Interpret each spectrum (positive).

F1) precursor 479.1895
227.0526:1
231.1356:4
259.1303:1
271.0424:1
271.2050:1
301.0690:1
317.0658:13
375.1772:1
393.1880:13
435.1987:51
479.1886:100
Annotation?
Ion C22H32NaO10+, likely [M+Na]+ of C22H32O10; structure open. RT = 5.3 min.
Assigned peaks: 231.1356: C13H20NaO2+; 393.1880: C19H30NaO7+ loss of C3H2O3; 435.1987: C21H32NaO8+ loss of CO2; 479.1886: precursor
Ranked candidates for C22H32O10 [M+Na]+: 0.16 CC1=CC(=O)CC(C)(C)C1C=CC(C)OC1OC(COC(=O)CC(=O)O)C(O)C(O)C1O (in silico); 0.84 other

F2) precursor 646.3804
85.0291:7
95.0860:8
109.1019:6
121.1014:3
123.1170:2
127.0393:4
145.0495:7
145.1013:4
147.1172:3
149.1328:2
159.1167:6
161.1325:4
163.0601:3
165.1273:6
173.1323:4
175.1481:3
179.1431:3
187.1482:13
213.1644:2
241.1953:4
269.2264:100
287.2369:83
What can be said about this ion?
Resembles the [M+NH4]+ spectrum of Lyciumoside I (C=CC(C)(CCC=C(C)CCC=C(C)CCC=C(C)COC1OC(CO)C(O)C(O)C1O)OC1OC(CO)C(O)C(O)C1O, m/z 648.3954); the precursor differs by -H2. That gives C32H52O12 ([M+NH4]+). The link is tentative. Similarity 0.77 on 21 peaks. RT = 5.4 min.
Assigned peaks: 109.1019: C8H13+; 121.1014: C9H13+; 123.1170: C9H15+; 145.0495: C6H9O4+; 145.1013: C11H13+; 147.1172: C11H15+; 149.1328: C11H17+; 159.1167: C12H15+; 161.1325: C12H17+; 163.0601: C6H11O5+; 173.1323: C13H17+; 175.1481: C13H19+; 187.1482: C14H19+; 213.1644: C16H21+; 269.2264: C20H29+; 287.2369: C20H31O+

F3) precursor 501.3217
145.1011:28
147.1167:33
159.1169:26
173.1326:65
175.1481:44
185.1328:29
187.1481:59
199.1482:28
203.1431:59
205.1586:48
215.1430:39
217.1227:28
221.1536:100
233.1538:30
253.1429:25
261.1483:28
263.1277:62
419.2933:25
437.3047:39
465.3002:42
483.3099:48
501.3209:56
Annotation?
Ion C30H45O6+, likely [M+H]+ of C30H44O6; structure open. RT = 5.2 min.
Assigned peaks: 145.1011: C11H13+; 147.1167: C11H15+; 159.1169: C12H15+; 173.1326: C13H17+; 175.1481: C13H19+; 185.1328: C14H17+; 187.1481: C14H19+; 199.1482: C15H19+; 203.1431: C14H19O+; 205.1586: C14H21O+; 215.1430: C15H19O+; 217.1227: C14H17O2+; 221.1536: C14H21O2+; 233.1538: C15H21O2+; 253.1429: C14H21O4+; 261.1483: C16H21O3+; 263.1277: C15H19O4+; 419.2933: C29H39O2+ loss of CH6O4; 437.3047: C29H41O3+ loss of CH2O2 + H2O; 465.3002: C30H41O4+ loss of 2 H2O; 483.3099: C30H43O5+ loss of H2O; 501.3209: precursor

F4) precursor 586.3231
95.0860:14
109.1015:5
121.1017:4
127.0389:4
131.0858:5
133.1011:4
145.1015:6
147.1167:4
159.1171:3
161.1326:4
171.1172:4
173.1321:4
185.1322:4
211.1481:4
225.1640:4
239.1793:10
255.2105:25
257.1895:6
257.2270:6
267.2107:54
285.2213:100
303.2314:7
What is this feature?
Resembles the [M+NH4]+ spectrum of a known compound (C=C1C(OC2OC(CO)C(O)C(O)C2O)CC2C(C)(C)C(O)CCC2(C)C1CCC(C)=CCOC(=O)CC(=O)O, m/z 588.3378); the precursor differs by -H2. Formula C29H44O11, [M+NH4]+. Treat the relationship as a lead only. RT = 5.4 min.
Assigned peaks: 95.0860: C7H11+; 109.1015: C8H13+; 121.1017: C9H13+; 131.0858: C10H11+; 133.1011: C10H13+; 145.1015: C11H13+; 147.1167: C11H15+; 159.1171: C12H15+; 161.1326: C12H17+; 171.1172: C13H15+; 173.1321: C13H17+; 185.1322: C14H17+; 211.1481: C16H19+; 225.1640: C17H21+; 267.2107: C20H27+; 285.2213: C20H29O+; 303.2314: C20H31O2+

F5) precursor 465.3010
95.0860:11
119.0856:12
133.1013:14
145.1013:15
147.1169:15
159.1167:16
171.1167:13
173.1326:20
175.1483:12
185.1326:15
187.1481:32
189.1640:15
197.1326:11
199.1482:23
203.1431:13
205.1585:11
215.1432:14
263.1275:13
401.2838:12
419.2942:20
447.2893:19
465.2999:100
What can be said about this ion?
The ion is C30H41O4+. RT = 5.2 min.
Assigned peaks: 95.0860: C7H11+; 119.0856: C9H11+; 133.1013: C10H13+; 145.1013: C11H13+; 147.1169: C11H15+; 159.1167: C12H15+; 171.1167: C13H15+; 173.1326: C13H17+; 175.1483: C13H19+; 185.1326: C14H17+; 187.1481: C14H19+; 189.1640: C14H21+; 197.1326: C15H17+; 199.1482: C15H19+; 203.1431: C14H19O+; 205.1585: C14H21O+; 215.1432: C15H19O+; 263.1275: C15H19O4+; 401.2838: C29H37O+ loss of CH2O2 + H2O; 419.2942: C29H39O2+ loss of CH2O2; 447.2893: C30H39O3+ loss of H2O; 465.2999: precursor

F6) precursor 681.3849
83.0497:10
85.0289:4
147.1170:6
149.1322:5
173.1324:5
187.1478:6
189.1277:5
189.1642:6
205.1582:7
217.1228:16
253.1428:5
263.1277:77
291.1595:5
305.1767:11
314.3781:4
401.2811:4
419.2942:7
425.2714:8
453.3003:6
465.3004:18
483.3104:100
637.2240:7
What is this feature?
Ion C36H57O12+, likely [M+H]+ of C36H56O12; structure open. RT = 5.2 min.
Assigned peaks: 83.0497: C5H7O+; 85.0289: C4H5O2+; 147.1170: C11H15+; 149.1322: C11H17+; 173.1324: C13H17+; 187.1478: C14H19+; 189.1277: C13H17O+; 189.1642: C14H21+; 205.1582: C14H21O+; 217.1228: C14H17O2+; 253.1428: C14H21O4+; 263.1277: C15H19O4+; 291.1595: C17H23O4+; 453.3003: C29H41O4+; 483.3104: C30H43O5+

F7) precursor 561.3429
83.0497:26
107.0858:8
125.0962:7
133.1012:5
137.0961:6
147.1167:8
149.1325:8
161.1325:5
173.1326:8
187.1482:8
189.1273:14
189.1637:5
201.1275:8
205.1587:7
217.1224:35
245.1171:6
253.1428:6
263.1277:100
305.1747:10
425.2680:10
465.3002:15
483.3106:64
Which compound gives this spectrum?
Ion C32H49O8+, likely [M+H]+ of C32H48O8; structure open. RT = 5.4 min.
Assigned peaks: 83.0497: C5H7O+; 107.0858: C8H11+; 125.0962: C8H13O+; 133.1012: C10H13+; 137.0961: C9H13O+; 147.1167: C11H15+; 149.1325: C11H17+; 161.1325: C12H17+; 173.1326: C13H17+; 187.1482: C14H19+; 189.1273: C13H17O+; 189.1637: C14H21+; 201.1275: C14H17O+; 205.1587: C14H21O+; 217.1224: C14H17O2+; 245.1171: C15H17O3+; 253.1428: C14H21O4+; 263.1277: C15H19O4+; 305.1747: C18H25O4+; 425.2680: C27H37O4+; 465.3002: C30H41O4+ loss of C2H8O4; 483.3106: C30H43O5+ loss of C2H6O3

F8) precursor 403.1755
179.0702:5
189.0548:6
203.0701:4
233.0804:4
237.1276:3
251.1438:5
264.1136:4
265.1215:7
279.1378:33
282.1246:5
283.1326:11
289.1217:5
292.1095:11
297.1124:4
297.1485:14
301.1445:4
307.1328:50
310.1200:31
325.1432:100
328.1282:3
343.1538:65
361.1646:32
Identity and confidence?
Ion C22H27O7+, likely [M+H]+ of C22H26O7; structure open. Likely class: Prenol lipids. RT = 5.3 min.
Assigned peaks: 179.0702: C10H11O3+; 189.0548: C11H9O3+; 233.0804: C13H13O4+; 251.1438: C18H19O+; 279.1378: C19H19O2+; 283.1326: C18H19O3+; 289.1217: C20H17O2+; 292.1095: C19H16O3+•; 297.1124: C18H17O4+; 297.1485: C19H21O3+; 301.1445: C18H21O4+; 307.1328: C20H19O3+ loss of C2H8O4; 310.1200: C19H18O4+•; 325.1432: C20H21O4+ loss of C2H6O3; 343.1538: C20H23O5+ loss of C2H4O2; 361.1646: C20H25O6+ loss of C2H2O

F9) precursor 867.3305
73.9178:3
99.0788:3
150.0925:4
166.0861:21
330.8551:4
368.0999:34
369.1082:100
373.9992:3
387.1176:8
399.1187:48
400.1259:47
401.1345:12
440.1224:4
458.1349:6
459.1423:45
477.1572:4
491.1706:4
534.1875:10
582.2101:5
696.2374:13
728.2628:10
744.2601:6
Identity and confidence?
Unassigned. RT = 5.3 min

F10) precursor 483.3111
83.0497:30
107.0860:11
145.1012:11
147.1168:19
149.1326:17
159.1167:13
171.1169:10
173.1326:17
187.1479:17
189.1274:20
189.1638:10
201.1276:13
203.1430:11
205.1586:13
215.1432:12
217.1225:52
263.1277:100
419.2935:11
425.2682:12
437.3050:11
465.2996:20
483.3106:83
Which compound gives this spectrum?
The ion is C30H43O5+. RT = 5.2 min.
Assigned peaks: 83.0497: C5H7O+; 107.0860: C8H11+; 145.1012: C11H13+; 147.1168: C11H15+; 149.1326: C11H17+; 159.1167: C12H15+; 171.1169: C13H15+; 173.1326: C13H17+; 187.1479: C14H19+; 189.1274: C13H17O+; 189.1638: C14H21+; 201.1276: C14H17O+; 203.1430: C14H19O+; 205.1586: C14H21O+; 215.1432: C15H19O+; 217.1225: C14H17O2+; 263.1277: C15H19O4+; 419.2935: C29H39O2+ loss of CH2O2 + H2O; 425.2682: C27H37O4+ loss of C3H6O; 437.3050: C29H41O3+ loss of CH2O2; 465.2996: C30H41O4+ loss of H2O; 483.3106: precursor

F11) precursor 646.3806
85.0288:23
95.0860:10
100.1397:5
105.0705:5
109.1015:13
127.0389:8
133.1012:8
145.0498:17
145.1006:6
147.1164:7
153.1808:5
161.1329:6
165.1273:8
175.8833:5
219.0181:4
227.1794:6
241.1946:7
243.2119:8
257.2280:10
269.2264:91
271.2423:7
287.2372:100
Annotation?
Ion C32H56NO12+, likely [M+NH4]+ of C32H52O12; structure open. Likely class: Prenol lipids. RT = 5.2 min.
Assigned peaks: 85.0288: C4H5O2+; 95.0860: C7H11+; 105.0705: C8H9+; 109.1015: C8H13+; 127.0389: C6H7O3+; 133.1012: C10H13+; 145.0498: C6H9O4+; 145.1006: C11H13+; 147.1164: C11H15+; 161.1329: C12H17+; 165.1273: C11H17O+; 227.1794: C17H23+; 241.1946: C18H25+; 243.2119: C18H27+; 269.2264: C20H29+; 271.2423: C20H31+; 287.2372: C20H31O+

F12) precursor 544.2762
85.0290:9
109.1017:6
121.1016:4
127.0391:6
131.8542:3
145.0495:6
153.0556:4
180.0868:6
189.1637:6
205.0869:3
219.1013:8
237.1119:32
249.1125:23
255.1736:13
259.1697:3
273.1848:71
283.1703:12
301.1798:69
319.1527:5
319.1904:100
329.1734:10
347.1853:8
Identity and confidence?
Ion C26H42NO11+, likely [M+NH4]+ of C26H38O11; structure open. Likely class: Prenol lipids. RT = 5.3 min.
Assigned peaks: 85.0290: C4H5O2+; 109.1017: C8H13+; 121.1016: C9H13+; 127.0391: C6H7O3+; 145.0495: C6H9O4+; 180.0868: C6H14NO5+; 189.1637: C14H21+; 219.1013: C13H15O3+; 237.1119: C13H17O4+; 249.1125: C14H17O4+; 255.1736: C18H23O+; 273.1848: C18H25O2+; 283.1703: C19H23O2+; 301.1798: C19H25O3+; 319.1904: C19H27O4+; 347.1853: C20H27O5+

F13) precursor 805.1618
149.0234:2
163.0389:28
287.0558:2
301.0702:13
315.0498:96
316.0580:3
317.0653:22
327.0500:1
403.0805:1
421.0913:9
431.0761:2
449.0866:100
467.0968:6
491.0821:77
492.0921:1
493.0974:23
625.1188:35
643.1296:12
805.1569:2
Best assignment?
Unknown. RT = 5.4 min

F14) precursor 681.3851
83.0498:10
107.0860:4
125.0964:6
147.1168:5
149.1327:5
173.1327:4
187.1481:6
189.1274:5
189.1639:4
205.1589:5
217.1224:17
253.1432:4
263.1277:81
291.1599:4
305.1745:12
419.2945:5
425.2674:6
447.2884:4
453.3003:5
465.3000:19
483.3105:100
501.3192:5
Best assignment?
Ion C36H57O12+, likely [M+H]+ of C36H56O12; structure open. RT = 5.2 min.
Assigned peaks: 83.0498: C5H7O+; 125.0964: C8H13O+; 147.1168: C11H15+; 149.1327: C11H17+; 173.1327: C13H17+; 187.1481: C14H19+; 189.1274: C13H17O+; 189.1639: C14H21+; 205.1589: C14H21O+; 217.1224: C14H17O2+; 253.1432: C14H21O4+; 263.1277: C15H19O4+; 305.1745: C18H25O4+; 453.3003: C29H41O4+; 483.3105: C30H43O5+

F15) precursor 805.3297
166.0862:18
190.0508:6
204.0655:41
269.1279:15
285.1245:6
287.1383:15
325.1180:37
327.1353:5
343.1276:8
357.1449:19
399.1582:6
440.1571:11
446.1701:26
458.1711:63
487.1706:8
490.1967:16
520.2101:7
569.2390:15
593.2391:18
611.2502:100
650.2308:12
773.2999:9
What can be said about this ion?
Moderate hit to Ep-PxB-5, C=CC1=C(C)C(=Cc2[nH]c(C3c4[nH]c(Cc5[nH]c(C=O)c(C)c5CCOC5OC(CO)C(O)C(O)C5O)c(C)c4C(=O)C3C(=O)OC)c(CCC(=O)O)c2C)NC1=O; C41H48N4O13 as [M+H]+. The formula is firmer than the structure. RT = 5.3 min.
Assigned peaks: 166.0862: C9H12NO2+; 190.0508: C10H8NO3+; 204.0655: C11H10NO3+; 269.1279: C16H17N2O2+; 287.1383: C16H19N2O3+; 325.1180: C18H17N2O4+; 327.1353: C18H19N2O4+; 357.1449: C19H21N2O5+; 440.1571: C20H26NO10+; 446.1701: C25H24N3O5+; 458.1711: C26H24N3O5+; 487.1706: C24H27N2O9+; 490.1967: C27H28N3O6+

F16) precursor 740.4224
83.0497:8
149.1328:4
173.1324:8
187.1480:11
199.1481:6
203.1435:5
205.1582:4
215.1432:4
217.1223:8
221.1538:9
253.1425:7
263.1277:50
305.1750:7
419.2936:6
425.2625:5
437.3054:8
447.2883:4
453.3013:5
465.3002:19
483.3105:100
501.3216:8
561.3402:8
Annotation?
Ion C38H62NO13+, likely [M+NH4]+ of C38H58O13; structure open. RT = 5.4 min.
Assigned peaks: 83.0497: C5H7O+; 149.1328: C11H17+; 173.1324: C13H17+; 187.1480: C14H19+; 199.1481: C15H19+; 203.1435: C14H19O+; 205.1582: C14H21O+; 217.1223: C14H17O2+; 221.1538: C14H21O2+; 263.1277: C15H19O4+; 305.1750: C18H25O4+; 437.3054: C29H41O3+; 453.3013: C29H41O4+; 483.3105: C30H43O5+; 501.3216: C30H45O6+

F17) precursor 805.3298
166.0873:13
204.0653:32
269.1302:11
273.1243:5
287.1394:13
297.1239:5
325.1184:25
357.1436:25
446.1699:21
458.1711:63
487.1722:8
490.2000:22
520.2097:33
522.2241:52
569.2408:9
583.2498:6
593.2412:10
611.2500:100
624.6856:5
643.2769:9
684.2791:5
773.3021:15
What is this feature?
[M+H]+ of C41H48N4O13. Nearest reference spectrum Ep-PxB-5, C=CC1=C(C)C(=Cc2[nH]c(C3c4[nH]c(Cc5[nH]c(C=O)c(C)c5CCOC5OC(CO)C(O)C(O)C5O)c(C)c4C(=O)C3C(=O)OC)c(CCC(=O)O)c2C)NC1=O; the fit is partial, so an isomer is as likely. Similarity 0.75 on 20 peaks. RT = 5.3 min.
Assigned peaks: 166.0873: C9H12NO2+; 204.0653: C11H10NO3+; 273.1243: C15H17N2O3+; 287.1394: C16H19N2O3+; 297.1239: C17H17N2O3+; 325.1184: C18H17N2O4+; 357.1436: C19H21N2O5+; 446.1699: C25H24N3O5+; 458.1711: C26H24N3O5+; 487.1722: C24H27N2O9+; 593.2412: C34H33N4O6+; 643.2769: C35H39N4O8+; 773.3021: C40H45N4O12+ loss of CH4O

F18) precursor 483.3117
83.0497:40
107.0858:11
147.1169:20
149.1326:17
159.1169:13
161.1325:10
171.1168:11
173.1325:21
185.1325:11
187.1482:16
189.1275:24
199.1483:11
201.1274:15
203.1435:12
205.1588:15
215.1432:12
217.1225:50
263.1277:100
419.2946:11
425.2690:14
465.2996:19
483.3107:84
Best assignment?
The ion is C30H43O5+. RT = 5.2 min.
Assigned peaks: 83.0497: C5H7O+; 107.0858: C8H11+; 147.1169: C11H15+; 149.1326: C11H17+; 159.1169: C12H15+; 161.1325: C12H17+; 171.1168: C13H15+; 173.1325: C13H17+; 185.1325: C14H17+; 187.1482: C14H19+; 189.1275: C13H17O+; 199.1483: C15H19+; 201.1274: C14H17O+; 203.1435: C14H19O+; 205.1588: C14H21O+; 215.1432: C15H19O+; 217.1225: C14H17O2+; 263.1277: C15H19O4+; 419.2946: C29H39O2+ loss of CH2O2 + H2O; 425.2690: C27H37O4+ loss of C3H6O; 465.2996: C30H41O4+ loss of H2O; 483.3107: precursor

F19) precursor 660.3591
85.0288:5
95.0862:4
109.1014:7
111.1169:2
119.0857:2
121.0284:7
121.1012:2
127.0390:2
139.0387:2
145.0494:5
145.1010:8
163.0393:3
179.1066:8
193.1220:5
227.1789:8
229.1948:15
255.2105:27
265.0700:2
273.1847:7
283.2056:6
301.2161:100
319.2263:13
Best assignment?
Ion C32H54NO13+, likely [M+NH4]+ of C32H50O13; structure open. Likely class: Prenol lipids. RT = 5.2 min.
Assigned peaks: 85.0288: C4H5O2+; 95.0862: C7H11+; 109.1014: C8H13+; 121.0284: C7H5O2+; 145.0494: C6H9O4+; 145.1010: C11H13+; 179.1066: C11H15O2+; 193.1220: C12H17O2+; 227.1789: C17H23+; 229.1948: C17H25+; 255.2105: C19H27+; 273.1847: C18H25O2+; 283.2056: C20H27O+; 301.2161: C20H29O2+; 319.2263: C20H31O3+

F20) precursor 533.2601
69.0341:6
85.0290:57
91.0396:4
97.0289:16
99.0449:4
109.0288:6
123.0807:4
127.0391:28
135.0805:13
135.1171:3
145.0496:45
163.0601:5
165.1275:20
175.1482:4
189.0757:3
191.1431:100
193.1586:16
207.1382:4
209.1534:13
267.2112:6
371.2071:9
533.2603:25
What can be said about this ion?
The ion is C25H41O12+. RT = 5.3 min.
Assigned peaks: 69.0341: C4H5O+; 85.0290: C4H5O2+; 97.0289: C5H5O2+; 109.0288: C6H5O2+; 123.0807: C8H11O+; 127.0391: C6H7O3+; 135.0805: C9H11O+; 145.0496: C6H9O4+; 163.0601: C6H11O5+; 165.1275: C11H17O+; 175.1482: C13H19+; 191.1431: C13H19O+; 193.1586: C13H21O+; 209.1534: C13H21O2+; 267.2112: C20H27+; 371.2071: C19H31O7+; 533.2603: precursor

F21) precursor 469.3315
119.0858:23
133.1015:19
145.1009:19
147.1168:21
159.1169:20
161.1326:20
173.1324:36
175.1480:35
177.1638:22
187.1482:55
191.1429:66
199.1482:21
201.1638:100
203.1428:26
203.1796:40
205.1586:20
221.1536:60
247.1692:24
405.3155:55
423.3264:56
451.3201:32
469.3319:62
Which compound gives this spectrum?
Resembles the [M+H-H2O]+ spectrum of a known compound (C=C(C)C1CCC2(C(=O)O)CCC3(C)C(CCC4C5(C)CCC(=O)C(C)(C)C5C(O)CC43C)C12, m/z 453.3363); the precursor differs by +O. That gives C30H45O4+. Treat the relationship as a lead only. RT = 5.2 min.
Assigned peaks: 119.0858: C9H11+; 133.1015: C10H13+; 145.1009: C11H13+; 147.1168: C11H15+; 159.1169: C12H15+; 161.1326: C12H17+; 173.1324: C13H17+; 175.1480: C13H19+; 177.1638: C13H21+; 187.1482: C14H19+; 191.1429: C13H19O+; 201.1638: C15H21+; 203.1428: C14H19O+; 203.1796: C15H23+; 205.1586: C14H21O+; 221.1536: C14H21O2+; 247.1692: C16H23O2+; 423.3264: C29H43O2+ loss of CH2O2; 469.3319: precursor

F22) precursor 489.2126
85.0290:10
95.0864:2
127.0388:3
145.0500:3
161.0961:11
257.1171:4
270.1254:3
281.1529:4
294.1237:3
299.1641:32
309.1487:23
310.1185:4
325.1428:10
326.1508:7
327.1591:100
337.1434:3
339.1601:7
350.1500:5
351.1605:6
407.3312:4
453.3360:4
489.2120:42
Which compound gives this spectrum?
The ion is C26H33O9+. RT = 5.3 min.
Assigned peaks: 85.0290: C4H5O2+; 161.0961: C11H13O+; 257.1171: C16H17O3+; 299.1641: C19H23O3+; 309.1487: C20H21O3+; 325.1428: C20H21O4+; 327.1591: C20H23O4+; 339.1601: C21H23O4+; 351.1605: C22H23O4+; 489.2120: precursor

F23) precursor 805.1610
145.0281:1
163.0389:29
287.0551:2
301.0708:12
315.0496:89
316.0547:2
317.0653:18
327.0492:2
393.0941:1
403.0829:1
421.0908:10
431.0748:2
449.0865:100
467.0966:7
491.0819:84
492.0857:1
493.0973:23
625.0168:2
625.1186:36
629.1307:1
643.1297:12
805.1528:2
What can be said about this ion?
No annotation. RT = 5.4 min

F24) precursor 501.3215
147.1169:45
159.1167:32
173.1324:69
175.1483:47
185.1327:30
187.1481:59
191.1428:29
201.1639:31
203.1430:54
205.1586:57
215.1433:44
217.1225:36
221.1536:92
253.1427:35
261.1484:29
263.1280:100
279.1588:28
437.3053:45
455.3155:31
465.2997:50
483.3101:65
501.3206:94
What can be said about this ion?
The ion is C30H45O6+. RT = 5.4 min.
Assigned peaks: 147.1169: C11H15+; 159.1167: C12H15+; 173.1324: C13H17+; 175.1483: C13H19+; 185.1327: C14H17+; 187.1481: C14H19+; 191.1428: C13H19O+; 201.1639: C15H21+; 203.1430: C14H19O+; 205.1586: C14H21O+; 215.1433: C15H19O+; 217.1225: C14H17O2+; 221.1536: C14H21O2+; 261.1484: C16H21O3+; 263.1280: C15H19O4+; 279.1588: C16H23O4+; 437.3053: C29H41O3+ loss of CH2O2 + H2O; 455.3155: C29H43O4+ loss of CH2O2; 465.2997: C30H41O4+ loss of 2 H2O; 483.3101: C30H43O5+ loss of H2O; 501.3206: precursor

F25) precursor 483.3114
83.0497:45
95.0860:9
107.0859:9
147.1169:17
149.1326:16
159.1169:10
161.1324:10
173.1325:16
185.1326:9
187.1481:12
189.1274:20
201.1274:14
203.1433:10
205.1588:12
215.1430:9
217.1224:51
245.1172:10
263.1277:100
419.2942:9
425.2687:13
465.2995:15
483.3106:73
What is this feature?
The ion is C30H43O5+. Possibly formed in the source. RT = 5.4 min.
Assigned peaks: 83.0497: C5H7O+; 95.0860: C7H11+; 107.0859: C8H11+; 147.1169: C11H15+; 149.1326: C11H17+; 159.1169: C12H15+; 161.1324: C12H17+; 173.1325: C13H17+; 185.1326: C14H17+; 187.1481: C14H19+; 189.1274: C13H17O+; 201.1274: C14H17O+; 203.1433: C14H19O+; 205.1588: C14H21O+; 215.1430: C15H19O+; 217.1224: C14H17O2+; 245.1172: C15H17O3+; 263.1277: C15H19O4+; 419.2942: C29H39O2+ loss of CH2O2 + H2O; 425.2687: C27H37O4+ loss of C3H6O; 465.2995: C30H41O4+ loss of H2O; 483.3106: precursor

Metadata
Species: Plectranthus barbatus
MS platform: Orbitrap Fusion
Study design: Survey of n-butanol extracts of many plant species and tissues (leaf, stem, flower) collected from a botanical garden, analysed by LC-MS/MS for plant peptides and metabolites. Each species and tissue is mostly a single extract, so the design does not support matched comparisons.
Setting: botanical garden, adult live plants
Material: leaf
Data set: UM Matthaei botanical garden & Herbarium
